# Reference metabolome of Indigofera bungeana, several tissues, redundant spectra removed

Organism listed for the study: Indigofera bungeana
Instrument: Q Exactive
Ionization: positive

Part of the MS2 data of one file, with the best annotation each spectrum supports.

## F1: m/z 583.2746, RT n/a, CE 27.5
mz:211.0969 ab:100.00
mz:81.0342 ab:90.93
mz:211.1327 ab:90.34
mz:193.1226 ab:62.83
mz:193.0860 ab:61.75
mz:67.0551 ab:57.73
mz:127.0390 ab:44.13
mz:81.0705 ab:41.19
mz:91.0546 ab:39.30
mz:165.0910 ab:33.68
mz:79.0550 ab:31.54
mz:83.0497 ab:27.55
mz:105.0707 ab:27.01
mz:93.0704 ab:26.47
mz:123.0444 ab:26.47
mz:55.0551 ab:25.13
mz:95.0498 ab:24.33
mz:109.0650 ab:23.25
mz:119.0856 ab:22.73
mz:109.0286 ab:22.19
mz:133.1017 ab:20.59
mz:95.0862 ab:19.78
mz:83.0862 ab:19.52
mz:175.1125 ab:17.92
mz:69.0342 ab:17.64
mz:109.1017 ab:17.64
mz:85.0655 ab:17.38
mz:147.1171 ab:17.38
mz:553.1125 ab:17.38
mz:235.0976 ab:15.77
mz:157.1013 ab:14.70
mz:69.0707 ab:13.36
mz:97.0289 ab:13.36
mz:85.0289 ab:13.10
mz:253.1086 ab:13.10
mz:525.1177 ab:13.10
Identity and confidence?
Assigned ions: 211.1327 C12H19O3+, 211.0969 C11H15O4+, 193.1226 C12H17O2+, 81.0342 C5H5O+. Composition C29H43O12+; not identified further.

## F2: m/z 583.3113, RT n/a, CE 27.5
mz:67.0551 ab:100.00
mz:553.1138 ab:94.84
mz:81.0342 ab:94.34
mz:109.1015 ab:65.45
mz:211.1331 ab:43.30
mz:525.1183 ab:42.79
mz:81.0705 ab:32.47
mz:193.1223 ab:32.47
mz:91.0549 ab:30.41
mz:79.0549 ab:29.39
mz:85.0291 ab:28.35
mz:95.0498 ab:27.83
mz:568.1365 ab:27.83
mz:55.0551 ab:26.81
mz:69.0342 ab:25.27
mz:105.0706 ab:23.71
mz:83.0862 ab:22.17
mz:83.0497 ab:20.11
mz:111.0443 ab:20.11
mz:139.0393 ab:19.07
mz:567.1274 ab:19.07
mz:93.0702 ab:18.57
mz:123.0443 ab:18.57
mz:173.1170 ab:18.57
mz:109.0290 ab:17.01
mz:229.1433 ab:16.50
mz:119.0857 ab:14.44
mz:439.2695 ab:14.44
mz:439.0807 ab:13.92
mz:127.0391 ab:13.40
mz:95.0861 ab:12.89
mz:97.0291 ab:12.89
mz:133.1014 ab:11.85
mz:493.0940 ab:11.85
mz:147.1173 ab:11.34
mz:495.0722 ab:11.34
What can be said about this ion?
Fragments: 211.1331 C12H19O3+, 193.1223 C12H17O2+, 109.1015 C8H13+, 81.0705 C6H9+, 81.0342 C5H5O+, 67.0551 C5H7+. Composition C30H47O11+; not identified further.

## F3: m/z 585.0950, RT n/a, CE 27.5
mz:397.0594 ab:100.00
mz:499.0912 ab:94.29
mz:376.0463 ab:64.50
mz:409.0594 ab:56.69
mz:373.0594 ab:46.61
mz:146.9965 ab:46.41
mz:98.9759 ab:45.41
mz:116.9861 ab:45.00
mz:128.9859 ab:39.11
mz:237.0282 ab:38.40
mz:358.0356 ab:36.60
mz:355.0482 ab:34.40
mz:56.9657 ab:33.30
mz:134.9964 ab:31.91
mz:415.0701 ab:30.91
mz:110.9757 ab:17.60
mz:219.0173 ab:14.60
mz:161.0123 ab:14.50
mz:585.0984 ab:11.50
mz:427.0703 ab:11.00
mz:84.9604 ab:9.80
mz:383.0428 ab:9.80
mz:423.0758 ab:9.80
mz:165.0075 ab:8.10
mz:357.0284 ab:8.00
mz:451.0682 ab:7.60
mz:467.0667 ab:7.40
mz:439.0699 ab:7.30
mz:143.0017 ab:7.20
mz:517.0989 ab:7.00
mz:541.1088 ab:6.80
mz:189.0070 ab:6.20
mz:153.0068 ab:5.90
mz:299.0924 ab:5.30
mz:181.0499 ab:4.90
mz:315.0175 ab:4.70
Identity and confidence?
Unassigned.

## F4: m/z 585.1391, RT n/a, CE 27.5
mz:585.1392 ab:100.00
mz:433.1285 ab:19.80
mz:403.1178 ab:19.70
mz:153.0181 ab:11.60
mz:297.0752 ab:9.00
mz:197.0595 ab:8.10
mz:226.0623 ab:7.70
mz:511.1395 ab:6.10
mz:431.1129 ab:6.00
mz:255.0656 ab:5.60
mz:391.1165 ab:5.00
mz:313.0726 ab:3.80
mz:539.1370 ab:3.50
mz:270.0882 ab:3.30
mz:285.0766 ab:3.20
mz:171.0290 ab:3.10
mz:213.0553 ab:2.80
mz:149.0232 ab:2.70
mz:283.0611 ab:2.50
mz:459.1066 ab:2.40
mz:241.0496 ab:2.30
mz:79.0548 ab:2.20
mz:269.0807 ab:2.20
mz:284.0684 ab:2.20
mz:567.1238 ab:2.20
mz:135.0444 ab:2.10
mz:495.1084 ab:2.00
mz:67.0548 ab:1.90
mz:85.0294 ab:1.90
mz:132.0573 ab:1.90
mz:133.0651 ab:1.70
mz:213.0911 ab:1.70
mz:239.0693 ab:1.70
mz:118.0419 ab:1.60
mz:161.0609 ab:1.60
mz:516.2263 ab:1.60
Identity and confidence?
Fragment formulas: 433.1285 C25H21O7+, 403.1178 C24H19O6+, 153.0181 C7H5O4+. Ion C32H25O11+, likely [M+H]+ of C32H24O11; structure open.
Structure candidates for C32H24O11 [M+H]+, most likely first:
COc1cc(O)c2c(=O)cc(-c3ccc(Oc4cc(C5Oc6cc(O)cc(O)c6C(=O)C5O)ccc4OC)cc3)oc2c1 (in silico): 9%
COc1ccc(-c2cc(=O)c3c(O)c(Oc4ccc(C5Oc6cc(O)cc(O)c6C(=O)C5O)cc4)c(OC)cc3o2)cc1 (in silico): 5%
something else: 86%

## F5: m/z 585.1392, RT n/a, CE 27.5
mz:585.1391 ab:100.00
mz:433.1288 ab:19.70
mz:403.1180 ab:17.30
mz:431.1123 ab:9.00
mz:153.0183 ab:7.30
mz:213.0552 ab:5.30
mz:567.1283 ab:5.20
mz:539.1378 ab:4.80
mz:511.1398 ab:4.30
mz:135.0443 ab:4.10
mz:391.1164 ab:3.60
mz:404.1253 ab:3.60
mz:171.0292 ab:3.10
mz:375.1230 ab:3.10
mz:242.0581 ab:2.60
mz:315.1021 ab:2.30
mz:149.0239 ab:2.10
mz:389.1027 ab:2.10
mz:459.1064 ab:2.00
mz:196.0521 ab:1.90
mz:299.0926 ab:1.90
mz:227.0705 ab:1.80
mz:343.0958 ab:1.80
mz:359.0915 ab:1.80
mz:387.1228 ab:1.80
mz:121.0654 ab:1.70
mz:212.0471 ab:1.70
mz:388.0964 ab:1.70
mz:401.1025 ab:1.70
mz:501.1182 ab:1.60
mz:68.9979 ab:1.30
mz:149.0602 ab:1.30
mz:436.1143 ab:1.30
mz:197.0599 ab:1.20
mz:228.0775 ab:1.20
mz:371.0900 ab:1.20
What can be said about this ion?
Peaks explained: 567.1283 C32H23O10+, 433.1288 C25H21O7+, 431.1123 C25H19O7+, 403.1180 C24H19O6+, 213.0552 C13H9O3+, 153.0183 C7H5O4+. Ion C32H25O11+, likely [M+H]+ of C32H24O11; structure open.
Structure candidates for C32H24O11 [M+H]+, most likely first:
COc1ccc(-c2cc(=O)c3c(O)cc(OC)c(-c4cc(C5Oc6cc(O)cc(O)c6C(=O)C5O)ccc4O)c3o2)cc1 (in silico): 11%
COc1ccc(-c2coc3c(-c4cc(C5Oc6cc(O)cc(O)c6C(=O)C5O)ccc4O)c(OC)cc(O)c3c2=O)cc1 (in silico): 3%
something else: 86%
